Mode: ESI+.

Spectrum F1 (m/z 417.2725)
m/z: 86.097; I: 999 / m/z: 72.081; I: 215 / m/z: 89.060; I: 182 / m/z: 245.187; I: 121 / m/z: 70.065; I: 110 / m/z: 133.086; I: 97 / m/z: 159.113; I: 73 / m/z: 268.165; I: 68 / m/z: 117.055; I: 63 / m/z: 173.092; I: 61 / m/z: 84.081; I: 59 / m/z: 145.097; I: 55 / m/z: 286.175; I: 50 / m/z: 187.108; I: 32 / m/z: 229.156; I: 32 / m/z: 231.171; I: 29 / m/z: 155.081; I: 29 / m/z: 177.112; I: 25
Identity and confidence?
C19H37N4O6+; most likely C19H36N4O6 as [M+H]+. No structure assigned. Confidence 0.95. Observed at 2.7 min.
Peaks:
  70.065 C4H8N+
  72.081 C4H10N+
  84.081 C5H10N+
  86.097 C5H12N+
  89.060 C4H9O2+
  117.055 C5H9O3+
  133.086 C6H13O3+
  145.097 C6H13N2O2+
  159.113 C7H15N2O2+
  173.092 C7H13N2O3+
  245.187 C12H25N2O3+
  268.165 C13H22N3O3+
  286.175 C13H24N3O4+
Chance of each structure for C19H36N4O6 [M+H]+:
  0.07 CCC(C)C(NC(=O)C(CC(C)C)NC(=O)C(NC(=O)C(C)N)C(C)O)C(=O)O (in silico)
  0.04 CCC(C)C(NC(=O)C(NC(=O)C(C)N)C(C)O)C(=O)NC(CC(C)C)C(=O)O (in silico)
  0.03 CCC(C)C(NC(=O)C(NC(=O)C(NC(=O)C(C)N)C(C)O)C(C)CC)C(=O)O (in silico)
  0.86 not listed

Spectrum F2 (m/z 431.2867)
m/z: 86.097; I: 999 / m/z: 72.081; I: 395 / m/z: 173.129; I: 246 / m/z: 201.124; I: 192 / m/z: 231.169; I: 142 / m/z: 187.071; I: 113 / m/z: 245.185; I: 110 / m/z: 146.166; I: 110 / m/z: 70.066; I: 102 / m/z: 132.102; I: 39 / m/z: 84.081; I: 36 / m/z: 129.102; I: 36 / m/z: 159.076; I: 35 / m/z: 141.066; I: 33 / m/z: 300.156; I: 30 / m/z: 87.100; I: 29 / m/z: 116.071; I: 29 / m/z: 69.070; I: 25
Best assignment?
C20H39N4O6+; most likely C20H38N4O6 as [M+H]+. No structure assigned. Confidence 0.95. Observed at 2.7 min.
Peaks:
  70.066 C4H8N+
  72.081 C4H10N+
  86.097 C5H12N+
  146.166 C7H20N3+
  173.129 C8H17N2O2+
  187.071 C7H11N2O4+
  201.124 C9H17N2O3+
  231.169 C11H23N2O3+
  245.185 C12H25N2O3+

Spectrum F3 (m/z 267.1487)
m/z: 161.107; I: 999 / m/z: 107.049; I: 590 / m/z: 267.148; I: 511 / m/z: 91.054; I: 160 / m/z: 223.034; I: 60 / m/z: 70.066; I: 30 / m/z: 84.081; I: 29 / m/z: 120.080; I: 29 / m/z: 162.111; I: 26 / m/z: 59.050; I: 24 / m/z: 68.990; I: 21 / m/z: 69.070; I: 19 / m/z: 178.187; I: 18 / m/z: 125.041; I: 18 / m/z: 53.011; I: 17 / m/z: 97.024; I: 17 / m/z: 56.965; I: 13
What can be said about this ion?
Level 4: C17H19N2O+. Observed at 2.9 min.
Peaks:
  91.054 C7H7+
  107.049 C7H7O+
  161.107 C10H13N2+
  267.148 C17H19N2O+ precursor

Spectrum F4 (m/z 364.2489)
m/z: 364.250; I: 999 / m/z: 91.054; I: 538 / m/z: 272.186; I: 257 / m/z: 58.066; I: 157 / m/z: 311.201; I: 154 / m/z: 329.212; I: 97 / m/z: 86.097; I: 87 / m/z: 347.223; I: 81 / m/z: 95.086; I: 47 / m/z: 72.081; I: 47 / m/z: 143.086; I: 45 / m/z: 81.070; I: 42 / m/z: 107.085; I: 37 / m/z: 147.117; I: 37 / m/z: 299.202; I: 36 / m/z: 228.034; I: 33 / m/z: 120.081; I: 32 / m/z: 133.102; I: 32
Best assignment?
Ion formula probably C21H34NO4+. Confidence 0.87. Observed at 3.0 min.
Peaks:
  58.066 C3H8N+
  72.081 C4H10N+
  81.070 C6H9+
  86.097 C5H12N+
  91.054 C7H7+
  95.086 C7H11+
  107.085 C8H11+
  120.081 C8H10N+
  133.102 C10H13+
  143.086 C11H11+
  147.117 C11H15+
  272.186 C14H26NO4+
  299.202 C20H27O2+
  311.201 C21H27O2+
  329.212 C21H29O3+
  347.223 C21H31O4+
  364.250 C21H34NO4+ precursor

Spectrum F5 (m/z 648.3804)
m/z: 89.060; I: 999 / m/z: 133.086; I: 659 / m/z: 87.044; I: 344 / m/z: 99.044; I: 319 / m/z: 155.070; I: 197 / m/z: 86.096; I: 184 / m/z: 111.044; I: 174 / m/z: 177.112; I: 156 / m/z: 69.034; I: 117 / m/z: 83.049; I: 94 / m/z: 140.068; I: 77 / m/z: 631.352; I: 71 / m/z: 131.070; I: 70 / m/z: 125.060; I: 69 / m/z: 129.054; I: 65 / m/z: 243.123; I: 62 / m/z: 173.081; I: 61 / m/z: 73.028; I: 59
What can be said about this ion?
C28H58NO15+; most likely C28H54O15 as [M+NH4]+. No structure assigned. Confidence 0.95. Observed at 3.0 min.
Peaks:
  69.034 C4H5O+
  73.028 C3H5O2+
  83.049 C5H7O+
  87.044 C4H7O2+
  89.060 C4H9O2+
  99.044 C5H7O2+
  111.044 C6H7O2+
  125.060 C7H9O2+
  129.054 C6H9O3+
  131.070 C6H11O3+
  133.086 C6H13O3+
  155.070 C8H11O3+
  173.081 C8H13O4+
  177.112 C8H17O4+
  243.123 C12H19O5+
  631.352 C28H55O15+
Chance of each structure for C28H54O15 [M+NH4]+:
  0.14 OCCOCCOCCOCCOCCOCCOC1COC2C(OCCOCCOCCOCCOCCO)COC12 (in silico)
  0.86 not listed

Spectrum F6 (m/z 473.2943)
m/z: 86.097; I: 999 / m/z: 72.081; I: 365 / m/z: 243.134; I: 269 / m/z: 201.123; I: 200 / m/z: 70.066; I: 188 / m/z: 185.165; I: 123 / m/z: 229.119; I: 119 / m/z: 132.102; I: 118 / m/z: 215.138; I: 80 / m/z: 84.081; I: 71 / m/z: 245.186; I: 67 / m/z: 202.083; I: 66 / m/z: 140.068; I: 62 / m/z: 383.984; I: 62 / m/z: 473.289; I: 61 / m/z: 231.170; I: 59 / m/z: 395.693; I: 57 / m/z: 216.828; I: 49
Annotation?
C22H41N4O7+; most likely C22H40N4O7 as [M+H]+. No structure assigned. Confidence 0.96. Observed at 3.0 min.
Peaks:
  70.066 C4H8N+
  72.081 C4H10N+
  84.081 C5H10N+
  86.097 C5H12N+
  132.102 C6H14NO2+
  185.165 C10H21N2O+
  201.123 C9H17N2O3+
  215.138 C10H19N2O3+
  229.119 C10H17N2O4+
  231.170 C11H23N2O3+
  243.134 C11H19N2O4+
  245.186 C12H25N2O3+

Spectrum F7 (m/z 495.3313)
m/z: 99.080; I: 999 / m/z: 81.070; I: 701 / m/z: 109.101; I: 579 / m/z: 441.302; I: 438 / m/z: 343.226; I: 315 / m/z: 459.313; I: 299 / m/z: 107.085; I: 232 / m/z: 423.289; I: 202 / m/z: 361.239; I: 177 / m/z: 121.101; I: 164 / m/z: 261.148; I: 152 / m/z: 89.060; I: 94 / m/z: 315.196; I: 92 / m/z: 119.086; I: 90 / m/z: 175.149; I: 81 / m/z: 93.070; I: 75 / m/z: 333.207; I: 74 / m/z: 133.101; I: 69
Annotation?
Composition C28H47O7+; not identified further. Confidence 0.98. Observed at 3.3 min.
Peaks:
  81.070 C6H9+
  93.070 C7H9+
  99.080 C6H11O+
  107.085 C8H11+
  109.101 C8H13+
  119.086 C9H11+
  121.101 C9H13+
  133.101 C10H13+
  261.148 C16H21O3+
  333.207 C20H29O4+
  361.239 C22H33O4+
  423.289 C28H39O3+

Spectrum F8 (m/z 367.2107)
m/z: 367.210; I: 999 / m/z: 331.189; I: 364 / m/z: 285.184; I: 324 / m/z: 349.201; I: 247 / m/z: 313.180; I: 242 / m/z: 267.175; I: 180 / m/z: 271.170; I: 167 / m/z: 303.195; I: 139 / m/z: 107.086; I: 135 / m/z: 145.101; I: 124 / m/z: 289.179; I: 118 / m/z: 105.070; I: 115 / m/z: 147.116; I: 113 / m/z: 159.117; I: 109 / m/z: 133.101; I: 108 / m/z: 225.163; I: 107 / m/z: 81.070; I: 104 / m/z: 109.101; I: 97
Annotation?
Composition C20H31O6+; not identified further. Confidence 1.00. Observed at 3.4 min.
Peaks:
  81.070 C6H9+
  105.070 C8H9+
  107.086 C8H11+
  109.101 C8H13+
  133.101 C10H13+
  145.101 C11H13+
  147.116 C11H15+
  159.117 C12H15+
  225.163 C17H21+
  267.175 C19H23O+
  271.170 C18H23O2+
  285.184 C19H25O2+
  289.179 C18H25O3+
  303.195 C19H27O3+
  313.180 C20H25O3+
  331.189 C20H27O4+
  349.201 C20H29O5+
  367.210 C20H31O6+ precursor

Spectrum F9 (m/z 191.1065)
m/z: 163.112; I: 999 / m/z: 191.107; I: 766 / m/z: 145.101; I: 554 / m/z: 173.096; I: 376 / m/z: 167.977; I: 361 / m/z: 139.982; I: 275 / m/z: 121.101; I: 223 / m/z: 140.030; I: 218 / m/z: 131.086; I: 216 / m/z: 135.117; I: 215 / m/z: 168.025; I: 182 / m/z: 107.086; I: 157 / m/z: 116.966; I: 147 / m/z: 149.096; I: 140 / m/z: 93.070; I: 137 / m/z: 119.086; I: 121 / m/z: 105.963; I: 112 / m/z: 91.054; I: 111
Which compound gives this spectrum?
Composition C12H15O2+; not identified further. Confidence 1.00. Observed at 3.5 min.
Peaks:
  91.054 C7H7+
  93.070 C7H9+
  107.086 C8H11+
  119.086 C9H11+
  121.101 C9H13+
  131.086 C10H11+
  135.117 C10H15+
  145.101 C11H13+
  149.096 C10H13O+
  163.112 C11H15O+
  173.096 C12H13O+
  191.107 C12H15O2+ precursor

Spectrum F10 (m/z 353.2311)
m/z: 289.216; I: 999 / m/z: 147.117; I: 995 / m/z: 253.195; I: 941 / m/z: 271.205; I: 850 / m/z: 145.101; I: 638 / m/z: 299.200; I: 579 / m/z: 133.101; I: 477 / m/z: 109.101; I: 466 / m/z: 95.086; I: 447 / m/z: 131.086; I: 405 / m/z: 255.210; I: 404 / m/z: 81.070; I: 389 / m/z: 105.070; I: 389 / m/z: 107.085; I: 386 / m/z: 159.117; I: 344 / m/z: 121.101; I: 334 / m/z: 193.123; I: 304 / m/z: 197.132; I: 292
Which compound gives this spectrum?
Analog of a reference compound (C=CC1(C)CC(O)C2(CCC3C(C)(C(=O)O)CCCC3(C)C2=O)C1); mass difference +18.0106, +H2O. That gives C20H33O5+. The formula is firmer than the structure. Observed at 3.6 min.
Peaks:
  105.070 C8H9+
  107.085 C8H11+
  109.101 C8H13+
  121.101 C9H13+
  131.086 C10H11+
  133.101 C10H13+
  145.101 C11H13+
  147.117 C11H15+
  159.117 C12H15+
  193.123 C12H17O2+
  253.195 C19H25+
  255.210 C19H27+
  271.205 C19H27O+
  289.216 C19H29O2+
  299.200 C20H27O2+

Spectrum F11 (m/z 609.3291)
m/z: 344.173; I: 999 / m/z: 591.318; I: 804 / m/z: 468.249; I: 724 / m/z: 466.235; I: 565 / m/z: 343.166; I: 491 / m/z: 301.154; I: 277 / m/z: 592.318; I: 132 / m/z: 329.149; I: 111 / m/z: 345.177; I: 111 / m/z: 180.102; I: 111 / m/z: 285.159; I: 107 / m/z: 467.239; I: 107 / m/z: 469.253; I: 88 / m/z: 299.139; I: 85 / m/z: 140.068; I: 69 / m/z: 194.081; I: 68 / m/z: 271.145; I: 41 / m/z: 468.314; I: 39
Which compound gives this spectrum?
C33H45N4O7+; most likely C33H44N4O7 as [M+H]+. No structure assigned. Likely class: Tetrapyrroles and derivatives. Confidence 0.93. Observed at 3.6 min.
Peaks:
  180.102 C10H14NO2+
  194.081 C10H12NO3+
  271.145 C16H19N2O2+
  285.159 C17H21N2O2+
  299.139 C17H19N2O3+
  301.154 C17H21N2O3+
  329.149 C18H21N2O4+
  343.166 C19H23N2O4+
  344.173 C19H24N2O4+•
  466.235 C26H32N3O5+
  468.249 C26H34N3O5+
  591.318 C33H43N4O6+

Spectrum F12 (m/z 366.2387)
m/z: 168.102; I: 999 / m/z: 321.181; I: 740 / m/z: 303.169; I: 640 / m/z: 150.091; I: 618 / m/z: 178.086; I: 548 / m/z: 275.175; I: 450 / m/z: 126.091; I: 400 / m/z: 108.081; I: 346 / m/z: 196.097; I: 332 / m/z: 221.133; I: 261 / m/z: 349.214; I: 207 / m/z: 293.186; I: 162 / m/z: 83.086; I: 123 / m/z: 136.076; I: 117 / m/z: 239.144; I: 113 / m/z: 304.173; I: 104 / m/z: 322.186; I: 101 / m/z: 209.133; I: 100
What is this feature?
C19H32N3O4+ fits the precursor and fragments; [M+H]+ of C19H31N3O4. Structure not assigned. Observed at 3.6 min.
Peaks:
  83.086 C6H11+
  108.081 C7H10N+
  126.091 C7H12NO+
  136.076 C8H10NO+
  150.091 C9H12NO+
  168.102 C9H14NO2+
  178.086 C10H12NO2+
  196.097 C10H14NO3+
  209.133 C16H17+
  221.133 C17H17+
  239.144 C17H19O+
  275.175 C16H23N2O2+
  293.186 C16H25N2O3+
  303.169 C17H23N2O3+
  321.181 C17H25N2O4+
  349.214 C19H29N2O4+

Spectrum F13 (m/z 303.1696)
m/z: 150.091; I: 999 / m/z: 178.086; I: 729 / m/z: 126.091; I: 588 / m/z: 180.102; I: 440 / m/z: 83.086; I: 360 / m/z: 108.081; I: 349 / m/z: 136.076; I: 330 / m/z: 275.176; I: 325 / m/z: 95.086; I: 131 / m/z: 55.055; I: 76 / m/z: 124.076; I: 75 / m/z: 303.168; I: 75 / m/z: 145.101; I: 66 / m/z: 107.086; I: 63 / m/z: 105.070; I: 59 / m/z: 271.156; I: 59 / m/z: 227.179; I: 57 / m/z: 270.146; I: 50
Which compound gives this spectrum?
Composition C17H23N2O3+; not identified further. Confidence 0.99. Observed at 3.7 min.
Peaks:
  55.055 C4H7+
  83.086 C6H11+
  95.086 C7H11+
  105.070 C8H9+
  107.086 C8H11+
  108.081 C7H10N+
  124.076 C7H10NO+
  126.091 C7H12NO+
  136.076 C8H10NO+
  145.101 C11H13+
  150.091 C9H12NO+
  178.086 C10H12NO2+
  180.102 C10H14NO2+
  275.176 C16H23N2O2+
  303.168 C17H23N2O3+ precursor

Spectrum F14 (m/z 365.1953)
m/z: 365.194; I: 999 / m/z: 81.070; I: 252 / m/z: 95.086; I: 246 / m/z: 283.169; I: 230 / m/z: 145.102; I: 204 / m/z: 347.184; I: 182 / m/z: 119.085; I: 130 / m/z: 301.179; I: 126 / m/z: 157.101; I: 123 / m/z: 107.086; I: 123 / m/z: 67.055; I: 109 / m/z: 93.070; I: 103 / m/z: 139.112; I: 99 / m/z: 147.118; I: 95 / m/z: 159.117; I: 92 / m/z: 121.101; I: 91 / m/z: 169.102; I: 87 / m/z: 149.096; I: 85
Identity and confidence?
Unassigned. Observed at 3.8 min.

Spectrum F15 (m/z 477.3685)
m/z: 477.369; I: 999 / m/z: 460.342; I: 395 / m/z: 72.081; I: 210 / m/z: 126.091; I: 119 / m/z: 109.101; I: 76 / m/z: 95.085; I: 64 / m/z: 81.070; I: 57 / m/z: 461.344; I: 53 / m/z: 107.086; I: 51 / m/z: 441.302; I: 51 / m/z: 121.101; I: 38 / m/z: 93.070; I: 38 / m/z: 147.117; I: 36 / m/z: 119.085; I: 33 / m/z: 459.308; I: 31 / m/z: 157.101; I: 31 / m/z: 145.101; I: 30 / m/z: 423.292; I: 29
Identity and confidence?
Composition C28H49N2O4+; not identified further. Likely class: Steroids and steroid derivatives. Confidence 0.99. Observed at 3.8 min.
Peaks:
  72.081 C4H10N+
  81.070 C6H9+
  93.070 C7H9+
  95.085 C7H11+
  107.086 C8H11+
  109.101 C8H13+
  119.085 C9H11+
  121.101 C9H13+
  126.091 C7H12NO+
  145.101 C11H13+
  147.117 C11H15+
  157.101 C12H13+
  460.342 C28H46NO4+
  477.369 C28H49N2O4+ precursor

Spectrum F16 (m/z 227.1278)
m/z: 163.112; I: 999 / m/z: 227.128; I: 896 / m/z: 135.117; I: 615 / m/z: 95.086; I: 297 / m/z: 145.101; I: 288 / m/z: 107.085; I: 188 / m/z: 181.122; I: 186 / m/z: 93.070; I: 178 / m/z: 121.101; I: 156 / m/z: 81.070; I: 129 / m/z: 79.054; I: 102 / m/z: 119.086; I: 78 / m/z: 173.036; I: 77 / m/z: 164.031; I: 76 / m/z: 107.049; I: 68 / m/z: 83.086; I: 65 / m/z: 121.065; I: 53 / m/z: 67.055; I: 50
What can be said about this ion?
Composition C12H19O4+; not identified further. Confidence 1.00. Observed at 3.9 min.
Peaks:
  67.055 C5H7+
  79.054 C6H7+
  81.070 C6H9+
  83.086 C6H11+
  93.070 C7H9+
  95.086 C7H11+
  107.049 C7H7O+
  107.085 C8H11+
  119.086 C9H11+
  121.065 C8H9O+
  121.101 C9H13+
  135.117 C10H15+
  145.101 C11H13+
  163.112 C11H15O+
  181.122 C11H17O2+
  227.128 C12H19O4+ precursor

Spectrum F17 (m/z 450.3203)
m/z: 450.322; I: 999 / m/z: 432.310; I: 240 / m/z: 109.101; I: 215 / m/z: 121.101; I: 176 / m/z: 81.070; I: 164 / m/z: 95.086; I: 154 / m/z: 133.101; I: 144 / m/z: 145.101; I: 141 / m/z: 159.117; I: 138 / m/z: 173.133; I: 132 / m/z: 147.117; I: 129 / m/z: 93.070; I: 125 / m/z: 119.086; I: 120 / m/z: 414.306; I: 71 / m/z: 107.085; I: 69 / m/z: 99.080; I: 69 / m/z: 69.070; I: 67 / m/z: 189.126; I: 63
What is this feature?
Composition C26H44NO5+; not identified further. Confidence 0.98. Observed at 3.9 min.
Peaks:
  69.070 C5H9+
  81.070 C6H9+
  93.070 C7H9+
  95.086 C7H11+
  99.080 C6H11O+
  107.085 C8H11+
  109.101 C8H13+
  119.086 C9H11+
  121.101 C9H13+
  133.101 C10H13+
  145.101 C11H13+
  147.117 C11H15+
  159.117 C12H15+
  173.133 C13H17+
  432.310 C26H42NO4+
  450.322 C26H44NO5+ precursor

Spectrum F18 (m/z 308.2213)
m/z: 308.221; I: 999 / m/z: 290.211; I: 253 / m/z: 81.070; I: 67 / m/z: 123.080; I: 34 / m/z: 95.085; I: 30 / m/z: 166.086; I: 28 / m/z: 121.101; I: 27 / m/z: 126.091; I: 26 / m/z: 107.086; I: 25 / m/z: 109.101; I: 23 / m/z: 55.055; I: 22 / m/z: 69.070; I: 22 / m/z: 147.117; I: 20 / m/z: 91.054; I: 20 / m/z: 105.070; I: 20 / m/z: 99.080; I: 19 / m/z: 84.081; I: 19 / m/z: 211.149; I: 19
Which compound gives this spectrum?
Composition C18H30NO3+; not identified further. Confidence 0.98. Observed at 4.0 min.
Peaks:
  55.055 C4H7+
  69.070 C5H9+
  81.070 C6H9+
  84.081 C5H10N+
  91.054 C7H7+
  95.085 C7H11+
  99.080 C6H11O+
  105.070 C8H9+
  107.086 C8H11+
  109.101 C8H13+
  121.101 C9H13+
  123.080 C8H11O+
  126.091 C7H12NO+
  147.117 C11H15+
  166.086 C9H12NO2+
  211.149 C16H19+
  290.211 C18H28NO2+
  308.221 C18H30NO3+ precursor

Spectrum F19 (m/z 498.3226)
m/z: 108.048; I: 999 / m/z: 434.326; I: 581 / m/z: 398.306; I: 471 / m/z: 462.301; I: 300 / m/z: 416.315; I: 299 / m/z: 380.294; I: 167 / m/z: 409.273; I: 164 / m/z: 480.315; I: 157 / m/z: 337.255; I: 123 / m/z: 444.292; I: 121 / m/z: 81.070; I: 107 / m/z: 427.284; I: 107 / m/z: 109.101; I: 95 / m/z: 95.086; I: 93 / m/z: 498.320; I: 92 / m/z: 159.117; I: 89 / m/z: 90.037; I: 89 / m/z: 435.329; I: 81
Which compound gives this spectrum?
C27H48NO5S+; most likely C27H47NO5S as [M+H]+. No structure assigned. Confidence 0.94. Observed at 4.0 min.
Peaks:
  81.070 C6H9+
  90.037 C3H8NS+
  95.086 C7H11+
  108.048 C3H10NOS+
  109.101 C8H13+
  159.117 C12H15+
  337.255 C21H37OS+
  380.294 C26H38NO+
  398.306 C26H40NO2+
  416.315 C26H42NO3+
  434.326 C26H44NO4+
  444.292 C27H42NO2S+
  462.301 C27H44NO3S+
  480.315 C27H46NO4S+
  498.320 C27H48NO5S+ precursor
Chance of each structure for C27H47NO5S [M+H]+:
  0.19 CC(CCC(=O)NCCS(C)=O)C1CCC2C3C(O)CC4CC(O)CCC4(C)C3CC(O)C12C
  0.11 CC(CCC(=O)NCCS(C)=O)C1CCC2C3C(O)C(O)C4CC(O)CCC4(C)C3CCC12C (in silico)
  0.70 not listed

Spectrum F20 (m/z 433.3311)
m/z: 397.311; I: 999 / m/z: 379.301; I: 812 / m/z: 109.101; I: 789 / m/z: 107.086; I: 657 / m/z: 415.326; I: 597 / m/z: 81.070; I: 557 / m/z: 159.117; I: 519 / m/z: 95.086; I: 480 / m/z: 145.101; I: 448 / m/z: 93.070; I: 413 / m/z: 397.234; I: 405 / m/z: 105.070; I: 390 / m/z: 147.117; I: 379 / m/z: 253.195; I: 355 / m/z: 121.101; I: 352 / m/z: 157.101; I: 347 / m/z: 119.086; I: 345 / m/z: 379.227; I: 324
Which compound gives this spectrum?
Level 3: related to the [M+H-H2O]+ ion of 2alpha,3beta,12alpha,21,24(R),25-Hexahydroxylanost-8-ene, CC(C)(O)C(O)CCC(CO)C1CCC2(C)C3=C(CC(O)C12C)C1(C)CC(O)C(O)C(C)(C)C1CC3, with -C3H6O (-58.0419 Da). Ion formula C27H45O4+. Treat the relationship as a lead only. Observed at 4.0 min.
Peaks:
  81.070 C6H9+
  93.070 C7H9+
  95.086 C7H11+
  105.070 C8H9+
  107.086 C8H11+
  109.101 C8H13+
  119.086 C9H11+
  121.101 C9H13+
  145.101 C11H13+
  147.117 C11H15+
  157.101 C12H13+
  159.117 C12H15+
  379.301 C27H39O+
  397.311 C27H41O2+

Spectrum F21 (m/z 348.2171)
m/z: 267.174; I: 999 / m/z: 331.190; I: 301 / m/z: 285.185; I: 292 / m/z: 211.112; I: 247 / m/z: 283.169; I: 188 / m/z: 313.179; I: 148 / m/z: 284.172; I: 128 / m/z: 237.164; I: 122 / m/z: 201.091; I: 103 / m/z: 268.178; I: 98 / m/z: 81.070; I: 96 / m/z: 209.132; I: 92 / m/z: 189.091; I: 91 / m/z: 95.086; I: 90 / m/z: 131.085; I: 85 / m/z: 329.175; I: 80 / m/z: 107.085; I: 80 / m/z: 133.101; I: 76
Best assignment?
C20H30NO4+; most likely C20H26O4 as [M+NH4]+. No structure assigned. Confidence 0.95. Observed at 4.0 min.
Peaks:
  81.070 C6H9+
  95.086 C7H11+
  107.085 C8H11+
  131.085 C10H11+
  133.101 C10H13+
  189.091 C12H13O2+
  201.091 C13H13O2+
  237.164 C18H21+
  267.174 C19H23O+
  283.169 C19H23O2+
  285.185 C19H25O2+
  313.179 C20H25O3+
  331.190 C20H27O4+
Chance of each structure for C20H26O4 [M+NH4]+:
  0.11 C=C1C(=O)C23CCC1CC2C12CCCC(C)(COC1=O)C2CC3O
  0.05 C=C1C(=O)C23CCC4C5(C)CCCC4(OC5=O)C2(C)CCC1(O)C3
  0.03 CC1(C(=O)O)CCCC2(C)C1CCC1(C=O)c3occc3CCC12
  0.81 not listed

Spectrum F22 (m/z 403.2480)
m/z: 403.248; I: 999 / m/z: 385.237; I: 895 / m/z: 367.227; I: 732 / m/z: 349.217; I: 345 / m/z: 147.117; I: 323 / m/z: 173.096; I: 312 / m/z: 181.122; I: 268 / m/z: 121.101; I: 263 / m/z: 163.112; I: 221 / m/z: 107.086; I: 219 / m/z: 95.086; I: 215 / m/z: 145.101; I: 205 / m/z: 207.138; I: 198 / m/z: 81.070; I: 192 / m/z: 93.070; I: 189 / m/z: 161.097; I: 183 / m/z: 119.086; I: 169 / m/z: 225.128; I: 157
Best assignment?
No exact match. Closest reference: Gitoxigenin, CC12CCC(O)CC1CCC1C2CCC2(C)C(C3=CC(=O)OC3)C(O)CC12O ([M+H-H2O]+ 373.2373), shifted by +30.0106 (+CH2O). That gives C24H35O5+. The link is tentative. Observed at 4.0 min.
Peaks:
  81.070 C6H9+
  93.070 C7H9+
  95.086 C7H11+
  107.086 C8H11+
  119.086 C9H11+
  121.101 C9H13+
  145.101 C11H13+
  147.117 C11H15+
  161.097 C11H13O+
  163.112 C11H15O+
  173.096 C12H13O+
  225.128 C16H17O+
  349.217 C24H29O2+
  367.227 C24H31O3+
  385.237 C24H33O4+
  403.248 C24H35O5+ precursor

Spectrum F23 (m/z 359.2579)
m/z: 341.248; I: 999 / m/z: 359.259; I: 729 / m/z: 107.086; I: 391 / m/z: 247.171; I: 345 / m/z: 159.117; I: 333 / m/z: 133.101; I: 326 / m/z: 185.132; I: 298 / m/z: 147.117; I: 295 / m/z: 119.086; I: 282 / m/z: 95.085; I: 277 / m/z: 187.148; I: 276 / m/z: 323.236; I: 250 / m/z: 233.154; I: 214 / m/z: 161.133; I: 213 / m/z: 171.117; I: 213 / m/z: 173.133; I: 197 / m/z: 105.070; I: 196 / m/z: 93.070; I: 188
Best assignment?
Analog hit: a known compound | CC(CCC(=O)O)C1CCC2C3C(O)C(C)C4CC(O)CCC4(C)C3CC(O)C12C | [M+H-2H2O]+ | delta -28.0313 | -C2H4. Ion formula C23H35O3+. The link is tentative. Observed at 4.0 min.
Peaks:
  93.070 C7H9+
  95.085 C7H11+
  105.070 C8H9+
  107.086 C8H11+
  119.086 C9H11+
  133.101 C10H13+
  147.117 C11H15+
  159.117 C12H15+
  161.133 C12H17+
  171.117 C13H15+
  173.133 C13H17+
  185.132 C14H17+
  187.148 C14H19+
  233.154 C15H21O2+
  247.171 C16H23O2+
  323.236 C23H31O+
  341.248 C23H33O2+
  359.259 C23H35O3+ precursor

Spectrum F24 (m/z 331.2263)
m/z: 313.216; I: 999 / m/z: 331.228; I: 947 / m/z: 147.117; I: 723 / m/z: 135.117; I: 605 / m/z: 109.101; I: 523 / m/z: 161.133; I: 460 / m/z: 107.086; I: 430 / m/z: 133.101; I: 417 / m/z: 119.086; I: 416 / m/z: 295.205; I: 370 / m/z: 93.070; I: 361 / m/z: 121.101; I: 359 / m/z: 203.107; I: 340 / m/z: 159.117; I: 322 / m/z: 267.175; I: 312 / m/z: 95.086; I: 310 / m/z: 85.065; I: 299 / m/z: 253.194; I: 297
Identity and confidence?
Level 3: related to the [M+H]+ ion of 9-acetyl-17-hydroxy-10,14-dimethyl-20-oxahexacyclo[11.9.0.0<2,10>.0<4,9>.0<14, 19>.0<19,21>]docosane, CC(=O)C12CCCCC1CC1C3CC4OC45CC(O)CCC5(C)C3CCC12C, with -C4H8 (-56.0626 Da). That gives C21H30O3 ([M+H]+). The formula is firmer than the structure. Observed at 4.1 min.
Peaks:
  93.070 C7H9+
  95.086 C7H11+
  107.086 C8H11+
  109.101 C8H13+
  119.086 C9H11+
  121.101 C9H13+
  133.101 C10H13+
  135.117 C10H15+
  147.117 C11H15+
  159.117 C12H15+
  161.133 C12H17+
  253.194 C19H25+
  295.205 C21H27O+
  313.216 C21H29O2+
  331.228 C21H31O3+ precursor

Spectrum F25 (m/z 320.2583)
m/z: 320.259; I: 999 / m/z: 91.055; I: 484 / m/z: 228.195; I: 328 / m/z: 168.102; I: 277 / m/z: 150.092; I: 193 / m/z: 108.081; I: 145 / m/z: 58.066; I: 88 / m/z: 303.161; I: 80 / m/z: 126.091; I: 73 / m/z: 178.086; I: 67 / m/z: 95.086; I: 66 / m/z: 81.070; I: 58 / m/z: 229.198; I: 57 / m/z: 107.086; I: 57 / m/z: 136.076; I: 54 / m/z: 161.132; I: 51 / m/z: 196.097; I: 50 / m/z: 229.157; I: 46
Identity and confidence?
C20H34NO2+; most likely C20H34NO2 as [M]+. No structure assigned. Confidence 0.96. Observed at 4.1 min.
Peaks:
  58.066 C3H8N+
  81.070 C6H9+
  91.055 C7H7+
  95.086 C7H11+
  107.086 C8H11+
  108.081 C7H10N+
  126.091 C7H12NO+
  136.076 C8H10NO+
  150.092 C9H12NO+
  161.132 C12H17+
  168.102 C9H14NO2+
  178.086 C10H12NO2+
  228.195 C13H26NO2+
  320.259 C20H34NO2+ precursor
Chance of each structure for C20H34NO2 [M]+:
  0.24 C[N+](C)(CCCCCCCCCCC(=O)O)Cc1ccccc1 (in silico)
  0.76 not listed

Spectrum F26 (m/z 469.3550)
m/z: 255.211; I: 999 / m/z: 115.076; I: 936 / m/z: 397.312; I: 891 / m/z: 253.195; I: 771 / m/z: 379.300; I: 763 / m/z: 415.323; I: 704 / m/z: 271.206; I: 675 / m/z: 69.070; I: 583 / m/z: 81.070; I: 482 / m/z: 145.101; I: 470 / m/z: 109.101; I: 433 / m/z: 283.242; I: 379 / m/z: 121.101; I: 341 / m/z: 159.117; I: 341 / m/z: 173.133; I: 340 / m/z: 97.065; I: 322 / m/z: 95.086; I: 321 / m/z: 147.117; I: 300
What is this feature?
C27H49O6+; most likely C27H48O6 as [M+H]+. No structure assigned. Confidence 0.96. Observed at 4.2 min.
Peaks:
  69.070 C5H9+
  81.070 C6H9+
  95.086 C7H11+
  97.065 C6H9O+
  109.101 C8H13+
  115.076 C6H11O2+
  121.101 C9H13+
  145.101 C11H13+
  147.117 C11H15+
  159.117 C12H15+
  173.133 C13H17+
  253.195 C19H25+
  255.211 C19H27+
  379.300 C27H39O+
  397.312 C27H41O2+

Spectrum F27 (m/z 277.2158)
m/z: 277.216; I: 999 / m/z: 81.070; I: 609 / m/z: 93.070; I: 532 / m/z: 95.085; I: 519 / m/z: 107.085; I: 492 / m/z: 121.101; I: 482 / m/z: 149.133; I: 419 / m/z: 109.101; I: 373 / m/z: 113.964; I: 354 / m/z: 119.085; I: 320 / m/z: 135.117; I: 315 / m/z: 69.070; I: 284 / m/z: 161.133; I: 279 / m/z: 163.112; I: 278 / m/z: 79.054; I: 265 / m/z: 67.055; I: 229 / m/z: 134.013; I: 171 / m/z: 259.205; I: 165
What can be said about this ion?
Composition C18H29O2+; not identified further. Confidence 1.00. Observed at 4.4 min.
Peaks:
  67.055 C5H7+
  69.070 C5H9+
  79.054 C6H7+
  81.070 C6H9+
  93.070 C7H9+
  95.085 C7H11+
  107.085 C8H11+
  109.101 C8H13+
  119.085 C9H11+
  121.101 C9H13+
  135.117 C10H15+
  149.133 C11H17+
  161.133 C12H17+
  163.112 C11H15O+
  259.205 C18H27O+
  277.216 C18H29O2+ precursor

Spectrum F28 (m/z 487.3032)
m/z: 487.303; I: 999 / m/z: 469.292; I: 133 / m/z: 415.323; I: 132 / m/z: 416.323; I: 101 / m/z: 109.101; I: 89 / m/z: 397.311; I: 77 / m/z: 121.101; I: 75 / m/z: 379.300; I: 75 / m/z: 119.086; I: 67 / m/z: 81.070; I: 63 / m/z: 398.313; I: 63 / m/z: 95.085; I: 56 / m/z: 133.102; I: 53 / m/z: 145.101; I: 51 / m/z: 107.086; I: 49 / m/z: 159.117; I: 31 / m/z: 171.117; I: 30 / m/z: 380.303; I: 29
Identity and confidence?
C27H44NaO6+; most likely C27H44O6 as [M+Na]+. No structure assigned. Confidence 0.90. Observed at 4.5 min.
Peaks:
  81.070 C6H9+
  95.085 C7H11+
  107.086 C8H11+
  109.101 C8H13+
  119.086 C9H11+
  121.101 C9H13+
  133.102 C10H13+
  145.101 C11H13+
  159.117 C12H15+
  171.117 C13H15+
  469.292 C27H42NaO5+
  487.303 C27H44NaO6+ precursor
Chance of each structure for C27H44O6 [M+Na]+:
  0.15 Ecdysone, CC(C(O)CCC(C)(C)O)C1CCC2(O)C3=CC(=O)C4CC(O)C(O)CC4(C)C3CCC12C
  0.11 CC(C)(O)CCC(O)C(C)(O)C1CCC2C3=CC(=O)C4CC(O)C(O)CC4(C)C3CCC21C
  0.05 Ponasterone A, CC(C)CCC(O)C(C)(O)C1CCC2(O)C3=CC(=O)C4CC(O)C(O)CC4(C)C3CCC12C
  0.04 Alliogenin, CC1CCC2(OC1)OC1CC3C4CC(O)C5(O)CC(O)C(O)CC5(C)C4CCC3(C)C1C2C
  0.65 not listed

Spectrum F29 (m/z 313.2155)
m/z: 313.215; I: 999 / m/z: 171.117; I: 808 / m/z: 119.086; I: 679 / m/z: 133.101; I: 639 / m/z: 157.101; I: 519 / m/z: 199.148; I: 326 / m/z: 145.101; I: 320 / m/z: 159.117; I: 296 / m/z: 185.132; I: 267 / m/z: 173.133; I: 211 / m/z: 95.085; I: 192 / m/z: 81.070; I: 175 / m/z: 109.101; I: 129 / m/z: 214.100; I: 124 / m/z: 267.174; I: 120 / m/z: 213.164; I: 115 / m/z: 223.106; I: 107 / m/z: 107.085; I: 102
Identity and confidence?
Ion formula probably C21H29O2+. Confidence 0.81. Observed at 4.5 min.
Peaks:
  81.070 C6H9+
  95.085 C7H11+
  107.085 C8H11+
  109.101 C8H13+
  119.086 C9H11+
  133.101 C10H13+
  145.101 C11H13+
  157.101 C12H13+
  159.117 C12H15+
  171.117 C13H15+
  173.133 C13H17+
  185.132 C14H17+
  199.148 C15H19+
  213.164 C16H21+
  214.100 C14H14O2+•
  267.174 C19H23O+
  313.215 C21H29O2+ precursor

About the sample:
Sample origin: Rattus norvegicus
Acquired on: maXis
Material: feces
Method: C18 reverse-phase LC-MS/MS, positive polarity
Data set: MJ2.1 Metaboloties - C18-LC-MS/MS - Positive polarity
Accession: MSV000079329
